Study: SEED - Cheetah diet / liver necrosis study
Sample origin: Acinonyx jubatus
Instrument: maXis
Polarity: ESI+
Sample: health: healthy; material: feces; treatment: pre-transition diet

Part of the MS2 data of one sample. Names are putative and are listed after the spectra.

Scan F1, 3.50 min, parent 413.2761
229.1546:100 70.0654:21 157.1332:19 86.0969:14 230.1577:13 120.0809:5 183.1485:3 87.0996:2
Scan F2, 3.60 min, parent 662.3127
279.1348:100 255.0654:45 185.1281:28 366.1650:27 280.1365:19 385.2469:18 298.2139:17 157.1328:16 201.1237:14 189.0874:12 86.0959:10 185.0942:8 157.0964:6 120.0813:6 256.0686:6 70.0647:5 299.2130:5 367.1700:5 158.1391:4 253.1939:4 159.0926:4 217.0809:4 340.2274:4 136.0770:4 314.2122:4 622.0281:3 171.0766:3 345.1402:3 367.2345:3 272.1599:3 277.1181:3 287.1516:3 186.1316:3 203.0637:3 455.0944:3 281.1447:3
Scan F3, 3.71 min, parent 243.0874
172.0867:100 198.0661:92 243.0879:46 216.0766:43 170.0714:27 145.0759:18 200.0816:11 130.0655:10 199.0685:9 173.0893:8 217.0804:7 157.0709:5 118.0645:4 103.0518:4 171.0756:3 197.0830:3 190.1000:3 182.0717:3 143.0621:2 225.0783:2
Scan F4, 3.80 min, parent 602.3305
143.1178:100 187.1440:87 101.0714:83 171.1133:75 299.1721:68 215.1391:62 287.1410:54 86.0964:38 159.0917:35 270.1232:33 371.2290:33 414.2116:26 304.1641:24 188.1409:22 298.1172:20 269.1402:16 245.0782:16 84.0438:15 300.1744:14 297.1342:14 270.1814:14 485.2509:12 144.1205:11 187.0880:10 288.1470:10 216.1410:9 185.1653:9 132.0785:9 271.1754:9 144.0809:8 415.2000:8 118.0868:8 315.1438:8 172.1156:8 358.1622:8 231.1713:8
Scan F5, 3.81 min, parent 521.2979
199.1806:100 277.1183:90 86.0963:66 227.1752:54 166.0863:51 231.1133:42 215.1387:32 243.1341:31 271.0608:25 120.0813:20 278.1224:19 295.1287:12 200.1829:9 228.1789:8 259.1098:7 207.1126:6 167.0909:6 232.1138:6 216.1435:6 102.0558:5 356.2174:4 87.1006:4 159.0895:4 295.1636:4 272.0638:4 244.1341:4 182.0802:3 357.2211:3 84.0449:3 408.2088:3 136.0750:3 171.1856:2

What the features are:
F1 (413.2761): C20H37N4O5+; most likely C20H36N4O5 as [M+H]+. No structure assigned. Likely class: Polypeptides. Confidence 0.99.
Annotated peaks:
- 229.1546 C11H21N2O3+
- 157.1332 C8H17N2O+
- 120.0809 C8H10N+
- 86.0969 C5H12N+
- 70.0654 C4H8N+
F2 (662.3127): Unknown.
F3 (243.0874): [M+H]+, C12H10N4O2, Cc1cc2nc3nc(O)nc(O)c3nc2cc1C, lumichrome [level 2].
Annotated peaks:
- 243.0879 precursor
- 216.0766 C11H10N3O2+ loss of HCN
- 200.0816 C11H10N3O+ loss of HNCO
- 198.0661 C11H8N3O+ loss of CH3NO
- 197.0830 C11H9N4+ loss of CH2O2
- 182.0717 C11H8N3+ loss of CH3NO2
- 172.0867 C10H10N3+ loss of C2HNO2
- 170.0714 C10H8N3+ loss of C2H3NO2
- 145.0759 C9H9N2+ loss of C3H2N2O2
- 130.0655 C9H8N+
- 118.0645 C8H8N+
F4 (602.3305): C29H44N7O7+; most likely C29H43N7O7 as [M+H]+. No structure assigned.
Annotated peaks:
- 485.2509 C24H33N6O5+
- 414.2116 C18H30N4O7+•
- 371.2290 C17H31N4O5+
- 315.1438 C15H23O7+
- 299.1721 C13H23N4O4+
- 298.1172 C14H14N6O2+•
- 287.1410 C19H17N3+•
- 270.1814 C13H24N3O3+
- 270.1232 C15H16N3O2+
- 269.1402 C15H17N4O+
- 245.0782 C10H9N6O2+
- 231.1713 C11H23N2O3+
- 215.1391 C10H19N2O3+
- 187.1440 C9H19N2O2+
- 185.1653 C10H21N2O+
- 171.1133 C8H15N2O2+
- 159.0917 C10H11N2+
- 144.0809 C10H10N+
- 143.1178 C7H15N2O+
- 118.0868 C5H12NO2+
- 101.0714 C4H9N2O+
- 86.0964 C5H12N+
- 84.0438 C4H6NO+
Chance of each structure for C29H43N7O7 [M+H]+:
- 0.07 CC(C)CC(NC(=O)CN)C(=O)NC(CCC(N)=O)C(=O)NC(Cc1c[nH]c2ccccc12)C(=O)NC(C(=O)O)C(C)C (in silico)
- 0.05 CCC(C)C(NC(=O)CN)C(=O)NC(CCC(N)=O)C(=O)NC(Cc1c[nH]c2ccccc12)C(=O)NC(C(=O)O)C(C)C (in silico)
- 0.88 none of these
F5 (521.2979): C26H41N4O7+; most likely C26H40N4O7 as [M+H]+. No structure assigned. Confidence 0.97.
Annotated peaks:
- 356.2174 C17H30N3O5+
- 295.1287 C14H19N2O5+
- 277.1183 C14H17N2O4+
- 243.1341 C11H19N2O4+
- 231.1133 C13H15N2O2+
- 227.1752 C12H23N2O2+
- 215.1387 C10H19N2O3+
- 207.1126 C11H15N2O2+
- 199.1806 C11H23N2O+
- 166.0863 C9H12NO2+
- 120.0813 C8H10N+
- 102.0558 C4H8NO2+
- 86.0963 C5H12N+
Chance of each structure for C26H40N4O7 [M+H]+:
- 0.11 CCC(C)C(N)C(=O)NC(C(=O)NC(CCC(=O)O)C(=O)NC(Cc1ccccc1)C(=O)O)C(C)CC (in silico)
- 0.04 CCC(C)C(N)C(=O)NC(CC(C)C)C(=O)NC(CCC(=O)O)C(=O)NC(Cc1ccccc1)C(=O)O (in silico)
- 0.04 CCC(C)C(NC(=O)C(N)CC(C)C)C(=O)NC(CCC(=O)O)C(=O)NC(Cc1ccccc1)C(=O)O (in silico)
- 0.81 none of these
